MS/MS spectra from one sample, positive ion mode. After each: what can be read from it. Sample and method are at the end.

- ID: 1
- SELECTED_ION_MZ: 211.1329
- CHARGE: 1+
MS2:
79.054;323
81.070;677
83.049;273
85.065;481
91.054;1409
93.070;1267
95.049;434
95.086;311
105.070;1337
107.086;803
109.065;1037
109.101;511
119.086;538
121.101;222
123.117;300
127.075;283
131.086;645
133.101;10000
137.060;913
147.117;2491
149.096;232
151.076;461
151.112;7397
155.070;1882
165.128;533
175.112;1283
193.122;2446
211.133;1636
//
[M+H]+ of Jasmonic acid (C12H18O3); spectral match. CCC=CCC1C(=O)CCC1CC(=O)O. (Lipids and lipid-like molecules / Fatty Acyls). Retention time: 13 s.
Annotated peaks: 79.054 = C6H7+; 81.070 = C6H9+; 83.049 = C5H7O+; 85.065 = C5H9O+; 91.054 = C7H7+; 93.070 = C7H9+; 95.049 = C6H7O+; 95.086 = C7H11+; 105.070 = C8H9+; 107.086 = C8H11+; 109.065 = C7H9O+; 109.101 = C8H13+; 119.086 = C9H11+; 123.117 = C9H15+; 127.075 = C7H11O2+; 131.086 = C10H11+; 137.060 = C8H9O2+; 147.117 = C11H15+; 149.096 = C10H13O+; 151.076 = C9H11O2+; 151.112 = C10H15O+ from *C1CCC(=O)C1CC=CCC; 155.070 = C8H11O3+ from *CC1C(=O)CCC1CC(=O)O; 165.128 = C11H17O+; 175.112 = C12H15O+; 193.122 = C12H17O2+; 211.133 = precursor

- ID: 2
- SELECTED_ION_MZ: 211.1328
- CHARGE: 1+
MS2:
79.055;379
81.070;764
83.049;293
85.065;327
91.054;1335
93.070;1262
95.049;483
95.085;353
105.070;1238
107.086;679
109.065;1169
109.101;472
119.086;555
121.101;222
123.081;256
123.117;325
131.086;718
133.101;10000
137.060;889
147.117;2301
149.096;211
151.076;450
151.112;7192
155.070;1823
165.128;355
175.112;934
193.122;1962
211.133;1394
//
Level 2: Jasmonic acid | C12H18O3 | [M+H]+ | CCC=CCC1C(=O)CCC1CC(=O)O. Class: Lipids and lipid-like molecules > Fatty Acyls. Retention time: 19 s.
Annotated peaks: 79.055 = C6H7+; 81.070 = C6H9+; 83.049 = C5H7O+; 85.065 = C5H9O+; 91.054 = C7H7+; 93.070 = C7H9+; 95.049 = C6H7O+; 95.085 = C7H11+; 105.070 = C8H9+; 107.086 = C8H11+; 109.065 = C7H9O+; 109.101 = C8H13+; 119.086 = C9H11+; 123.117 = C9H15+; 131.086 = C10H11+; 137.060 = C8H9O2+; 147.117 = C11H15+; 149.096 = C10H13O+; 151.076 = C9H11O2+; 151.112 = C10H15O+ from *C1CCC(=O)C1CC=CCC; 155.070 = C8H11O3+ from *CC1C(=O)CCC1CC(=O)O; 165.128 = C11H17O+; 175.112 = C12H15O+; 193.122 = C12H17O2+; 211.133 = precursor

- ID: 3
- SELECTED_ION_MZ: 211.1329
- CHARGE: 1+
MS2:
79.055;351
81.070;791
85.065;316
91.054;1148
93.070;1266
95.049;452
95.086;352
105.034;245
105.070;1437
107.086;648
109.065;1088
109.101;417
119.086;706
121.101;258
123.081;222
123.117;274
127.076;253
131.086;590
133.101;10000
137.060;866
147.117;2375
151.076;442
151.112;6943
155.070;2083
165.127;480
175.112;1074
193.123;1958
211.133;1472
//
Jasmonic acid, C12H18O3, [M+H]+, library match (level 2). SMILES CCC=CCC1C(=O)CCC1CC(=O)O. (Lipids and lipid-like molecules > Fatty Acyls). Retention time: 24 s.
Annotated peaks: 79.055 = C6H7+; 81.070 = C6H9+; 85.065 = C5H9O+; 91.054 = C7H7+; 93.070 = C7H9+; 95.049 = C6H7O+; 95.086 = C7H11+; 105.070 = C8H9+; 107.086 = C8H11+; 109.065 = C7H9O+; 109.101 = C8H13+; 119.086 = C9H11+; 123.117 = C9H15+; 127.076 = C7H11O2+; 131.086 = C10H11+; 137.060 = C8H9O2+; 147.117 = C11H15+; 151.076 = C9H11O2+; 151.112 = C10H15O+ from *C1CCC(=O)C1CC=CCC; 155.070 = C8H11O3+ from *CC1C(=O)CCC1CC(=O)O; 165.127 = C11H17O+; 175.112 = C12H15O+; 193.123 = C12H17O2+; 211.133 = precursor

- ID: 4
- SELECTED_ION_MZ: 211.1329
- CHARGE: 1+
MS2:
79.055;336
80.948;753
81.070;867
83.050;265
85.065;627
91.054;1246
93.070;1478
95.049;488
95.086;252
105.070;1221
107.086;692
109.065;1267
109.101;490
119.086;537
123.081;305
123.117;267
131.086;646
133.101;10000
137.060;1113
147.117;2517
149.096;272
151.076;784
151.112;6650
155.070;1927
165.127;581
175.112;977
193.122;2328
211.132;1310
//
[M+H]+, C12H18O3, CCC=CCC1C(=O)CCC1CC(=O)O, Jasmonic acid [level 2]. Compound class: Lipids and lipid-like molecules > Fatty Acyls. Retention time: 30 s.
Annotated peaks: 79.055 = C6H7+; 81.070 = C6H9+; 83.050 = C5H7O+; 85.065 = C5H9O+; 91.054 = C7H7+; 93.070 = C7H9+; 95.049 = C6H7O+; 95.086 = C7H11+; 105.070 = C8H9+; 107.086 = C8H11+; 109.065 = C7H9O+; 109.101 = C8H13+; 119.086 = C9H11+; 123.117 = C9H15+; 131.086 = C10H11+; 137.060 = C8H9O2+; 147.117 = C11H15+; 149.096 = C10H13O+; 151.076 = C9H11O2+; 151.112 = C10H15O+ from *C1CCC(=O)C1CC=CCC; 155.070 = C8H11O3+ from *CC1C(=O)CCC1CC(=O)O; 165.127 = C11H17O+; 175.112 = C12H15O+; 193.122 = C12H17O2+; 211.132 = precursor

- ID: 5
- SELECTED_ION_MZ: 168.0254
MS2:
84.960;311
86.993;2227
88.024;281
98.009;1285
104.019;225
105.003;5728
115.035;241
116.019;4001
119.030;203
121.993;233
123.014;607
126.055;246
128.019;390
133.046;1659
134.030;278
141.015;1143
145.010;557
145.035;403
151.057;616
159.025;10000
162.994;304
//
No confident match or formula. Retention time: 34 s.

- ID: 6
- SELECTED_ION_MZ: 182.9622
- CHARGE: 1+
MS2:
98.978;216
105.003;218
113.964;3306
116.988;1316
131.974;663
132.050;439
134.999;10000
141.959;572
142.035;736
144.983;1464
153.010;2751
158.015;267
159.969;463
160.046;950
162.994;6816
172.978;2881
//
Unassigned. Retention time: 34 s.

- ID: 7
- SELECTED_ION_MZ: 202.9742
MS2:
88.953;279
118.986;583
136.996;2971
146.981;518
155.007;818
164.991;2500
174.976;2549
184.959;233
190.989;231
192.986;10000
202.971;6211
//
Unknown. Retention time: 35 s.

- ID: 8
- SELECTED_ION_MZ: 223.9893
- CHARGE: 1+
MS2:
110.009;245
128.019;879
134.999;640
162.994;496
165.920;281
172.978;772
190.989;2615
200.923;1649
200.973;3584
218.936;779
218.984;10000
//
Unassigned. Retention time: 37 s.

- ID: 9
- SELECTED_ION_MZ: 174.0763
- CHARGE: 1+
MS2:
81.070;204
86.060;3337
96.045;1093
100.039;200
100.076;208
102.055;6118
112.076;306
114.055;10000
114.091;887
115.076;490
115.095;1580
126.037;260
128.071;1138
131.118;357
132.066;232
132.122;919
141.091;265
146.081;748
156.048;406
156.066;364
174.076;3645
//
Composition C7H12NO4+; not identified further. Class: Carboxylic acids and derivatives. Retention time: 61 s.
Annotated peaks: 86.060 = C4H8NO+; 96.045 = C5H6NO+; 102.055 = C4H8NO2+; 114.055 = C5H8NO2+; 115.076 = C6H11O2+; 128.071 = C6H10NO2+; 146.081 = C6H12NO3+; 174.076 = precursor

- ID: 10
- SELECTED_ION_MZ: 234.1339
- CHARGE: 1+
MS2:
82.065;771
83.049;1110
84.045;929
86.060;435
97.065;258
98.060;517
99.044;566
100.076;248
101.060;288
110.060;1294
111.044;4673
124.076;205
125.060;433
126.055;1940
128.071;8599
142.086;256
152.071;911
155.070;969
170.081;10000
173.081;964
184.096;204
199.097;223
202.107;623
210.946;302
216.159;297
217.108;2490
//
C10H20NO5+; most likely C10H19NO5 as [M+H]+. No structure assigned. Class: Organooxygen compounds. Retention time: 62 s.
Annotated peaks: 82.065 = C5H8N+; 83.049 = C5H7O+; 84.045 = C4H6NO+; 86.060 = C4H8NO+; 98.060 = C5H8NO+; 99.044 = C5H7O2+; 110.060 = C6H8NO+; 111.044 = C6H7O2+; 125.060 = C7H9O2+; 126.055 = C6H8NO2+; 128.071 = C6H10NO2+; 152.071 = C8H10NO2+; 155.070 = C8H11O3+; 170.081 = C8H12NO3+; 173.081 = C8H13O4+; 202.107 = C9H16NO4+; 217.108 = C10H17O5+

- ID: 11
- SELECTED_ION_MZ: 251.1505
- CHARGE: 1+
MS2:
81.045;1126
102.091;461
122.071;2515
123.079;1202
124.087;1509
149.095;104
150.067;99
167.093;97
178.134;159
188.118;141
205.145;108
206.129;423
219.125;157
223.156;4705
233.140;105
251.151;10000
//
C12H19N4O2+; most likely C12H18N4O2 as [M+H]+. No structure assigned. Class: Diazines. Retention time: 62 s.
Annotated peaks: 81.045 = C4H5N2+; 102.091 = C5H12NO+; 122.071 = C6H8N3+; 124.087 = C6H10N3+; 206.129 = C11H16N3O+; 223.156 = C11H19N4O+; 251.151 = precursor
Possible structures for C12H18N4O2 [M+H]+ (probability): CC(=CCCO)N(C=O)Cc1cnc(C)nc1N (19%); CCC(=O)C(C)N(C=O)Cc1cnc(C)nc1N (in silico) (9%); none of these (72%)

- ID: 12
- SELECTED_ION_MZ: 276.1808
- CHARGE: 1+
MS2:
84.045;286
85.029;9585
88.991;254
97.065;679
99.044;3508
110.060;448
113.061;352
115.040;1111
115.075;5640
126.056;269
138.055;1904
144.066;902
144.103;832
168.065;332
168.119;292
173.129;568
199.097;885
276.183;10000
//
Fragments are those of a acylcarnitine. Mass fits CAR 6:0;O, C13H25NO5, as [M+H]+. Retention time: 64 s.
Annotated peaks: 85.029 = C4H5O2+; 97.065 = C6H9O+; 99.044 = C5H7O2+; 110.060 = C6H8NO+; 115.040 = C5H7O3+; 115.075 = C6H11O2+; 138.055 = C7H8NO2+; 144.066 = C6H10NO3+; 144.103 = C7H14NO2+; 199.097 = C10H15O4+; 276.183 = precursor

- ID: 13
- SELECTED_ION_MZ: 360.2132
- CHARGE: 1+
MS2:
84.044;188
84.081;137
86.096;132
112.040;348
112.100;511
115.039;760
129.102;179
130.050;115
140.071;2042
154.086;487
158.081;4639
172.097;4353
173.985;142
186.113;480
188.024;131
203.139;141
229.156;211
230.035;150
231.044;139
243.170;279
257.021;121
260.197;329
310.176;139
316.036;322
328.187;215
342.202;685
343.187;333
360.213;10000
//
Composition C16H30N3O6+; not identified further. Class: Carboxylic acids and derivatives. Retention time: 65 s.
Annotated peaks: 84.044 = C4H6NO+; 112.040 = C5H6NO2+; 115.039 = C5H7O3+; 140.071 = C7H10NO2+; 154.086 = C8H12NO2+; 158.081 = C7H12NO3+; 172.097 = C8H14NO3+; 186.113 = C9H16NO3+; 229.156 = C11H21N2O3+; 243.170 = C12H23N2O3+; 260.197 = C12H26N3O3+; 328.187 = C15H26N3O5+; 342.202 = C16H28N3O5+; 343.187 = C16H27N2O6+; 360.213 = precursor

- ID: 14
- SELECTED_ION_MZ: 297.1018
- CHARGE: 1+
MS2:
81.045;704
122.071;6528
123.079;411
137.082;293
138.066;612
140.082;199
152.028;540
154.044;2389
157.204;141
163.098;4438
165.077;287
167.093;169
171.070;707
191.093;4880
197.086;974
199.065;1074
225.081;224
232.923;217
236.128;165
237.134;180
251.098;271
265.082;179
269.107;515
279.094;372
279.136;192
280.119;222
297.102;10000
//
Best ion formula, uncertain: C12H17N4O3S+. Retention time: 66 s.
Annotated peaks: 81.045 = C4H5N2+; 122.071 = C6H8N3+; 137.082 = C6H9N4+; 138.066 = C6H8N3O+; 152.028 = C6H6N3S+; 154.044 = C6H8N3S+; 163.098 = C8H11N4+; 165.077 = C7H9N4O+; 171.070 = C6H11N4S+; 191.093 = C9H11N4O+; 197.086 = C8H13N4S+; 199.065 = C7H11N4OS+; 269.107 = C11H17N4O2S+; 297.102 = precursor

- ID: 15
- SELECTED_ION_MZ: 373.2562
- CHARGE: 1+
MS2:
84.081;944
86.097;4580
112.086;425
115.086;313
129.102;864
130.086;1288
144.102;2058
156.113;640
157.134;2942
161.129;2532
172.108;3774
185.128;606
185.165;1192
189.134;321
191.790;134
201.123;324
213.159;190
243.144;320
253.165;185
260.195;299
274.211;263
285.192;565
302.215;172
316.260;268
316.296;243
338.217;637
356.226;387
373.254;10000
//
Unassigned. Retention time: 67 s.

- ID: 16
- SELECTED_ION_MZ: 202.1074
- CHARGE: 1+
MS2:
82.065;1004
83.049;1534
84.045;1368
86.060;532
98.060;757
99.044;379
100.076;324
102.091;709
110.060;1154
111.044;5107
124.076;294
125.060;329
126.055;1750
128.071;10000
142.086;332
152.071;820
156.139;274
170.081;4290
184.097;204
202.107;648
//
Composition C9H16NO4+; not identified further. Retention time: 67 s.
Annotated peaks: 82.065 = C5H8N+; 83.049 = C5H7O+; 84.045 = C4H6NO+; 86.060 = C4H8NO+; 98.060 = C5H8NO+; 102.091 = C5H12NO+; 110.060 = C6H8NO+; 111.044 = C6H7O2+; 126.055 = C6H8NO2+; 128.071 = C6H10NO2+; 152.071 = C8H10NO2+; 170.081 = C8H12NO3+; 202.107 = precursor

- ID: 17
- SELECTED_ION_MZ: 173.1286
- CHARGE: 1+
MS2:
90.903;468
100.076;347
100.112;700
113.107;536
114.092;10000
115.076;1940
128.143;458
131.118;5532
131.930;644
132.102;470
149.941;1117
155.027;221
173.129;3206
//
Composition C8H17N2O2+; not identified further. Class: Carboxylic acids and derivatives. Possibly formed in the source. Retention time: 70 s.
Annotated peaks: 100.112 = C6H14N+; 113.107 = C6H13N2+; 114.092 = C6H12NO+; 115.076 = C6H11O2+; 131.118 = C6H15N2O+; 132.102 = C6H14NO2+; 173.129 = precursor

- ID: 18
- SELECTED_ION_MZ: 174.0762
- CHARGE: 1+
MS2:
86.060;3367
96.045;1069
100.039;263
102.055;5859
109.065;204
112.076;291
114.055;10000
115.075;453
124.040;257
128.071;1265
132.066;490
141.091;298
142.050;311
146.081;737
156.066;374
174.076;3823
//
Composition C7H12NO4+; not identified further. Class: Carboxylic acids and derivatives. Retention time: 72 s.
Annotated peaks: 86.060 = C4H8NO+; 96.045 = C5H6NO+; 102.055 = C4H8NO2+; 114.055 = C5H8NO2+; 115.075 = C6H11O2+; 128.071 = C6H10NO2+; 132.066 = C5H10NO3+; 146.081 = C6H12NO3+; 174.076 = precursor

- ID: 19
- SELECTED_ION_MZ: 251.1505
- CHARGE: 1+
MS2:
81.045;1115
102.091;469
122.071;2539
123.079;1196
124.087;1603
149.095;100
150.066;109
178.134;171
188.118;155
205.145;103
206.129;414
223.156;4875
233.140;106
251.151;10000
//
C12H19N4O2+; most likely C12H18N4O2 as [M+H]+. No structure assigned. Class: Diazines. Retention time: 73 s.
Annotated peaks: 81.045 = C4H5N2+; 102.091 = C5H12NO+; 122.071 = C6H8N3+; 124.087 = C6H10N3+; 206.129 = C11H16N3O+; 223.156 = C11H19N4O+; 251.151 = precursor
Possible structures for C12H18N4O2 [M+H]+ (probability): CC(=CCCO)N(C=O)Cc1cnc(C)nc1N (19%); CCC(=O)C(C)N(C=O)Cc1cnc(C)nc1N (in silico) (9%); none of these (72%)

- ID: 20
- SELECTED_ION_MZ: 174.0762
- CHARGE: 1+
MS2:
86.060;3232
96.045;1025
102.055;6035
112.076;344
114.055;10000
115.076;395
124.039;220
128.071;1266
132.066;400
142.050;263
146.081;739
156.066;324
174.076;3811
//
Composition C7H12NO4+; not identified further. Class: Carboxylic acids and derivatives. Retention time: 77 s.
Annotated peaks: 86.060 = C4H8NO+; 96.045 = C5H6NO+; 102.055 = C4H8NO2+; 114.055 = C5H8NO2+; 128.071 = C6H10NO2+; 146.081 = C6H12NO3+; 174.076 = precursor

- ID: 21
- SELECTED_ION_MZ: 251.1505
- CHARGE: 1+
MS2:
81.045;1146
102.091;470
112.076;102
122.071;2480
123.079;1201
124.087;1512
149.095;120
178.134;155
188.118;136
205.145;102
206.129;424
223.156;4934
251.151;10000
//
C12H19N4O2+; most likely C12H18N4O2 as [M+H]+. No structure assigned. Class: Diazines. Retention time: 78 s.
Annotated peaks: 81.045 = C4H5N2+; 102.091 = C5H12NO+; 122.071 = C6H8N3+; 124.087 = C6H10N3+; 206.129 = C11H16N3O+; 223.156 = C11H19N4O+; 251.151 = precursor
Possible structures for C12H18N4O2 [M+H]+ (probability): CC(=CCCO)N(C=O)Cc1cnc(C)nc1N (19%); CCC(=O)C(C)N(C=O)Cc1cnc(C)nc1N (in silico) (9%); none of these (72%)

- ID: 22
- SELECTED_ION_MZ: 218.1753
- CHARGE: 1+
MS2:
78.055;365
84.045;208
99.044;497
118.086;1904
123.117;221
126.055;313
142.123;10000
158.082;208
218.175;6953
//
Composition C11H24NO3+; not identified further. Retention time: 80 s.
Annotated peaks: 99.044 = C5H7O2+; 118.086 = C5H12NO2+; 142.123 = C8H16NO+; 218.175 = precursor

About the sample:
Species: Pseudo-nitzschia cuspidata
Acquired on: Q Exactive
Sample: treatment: jasmonic acid; method: Q Exactive
Data set: 220420 PcuspJA EnvMetabOrbi
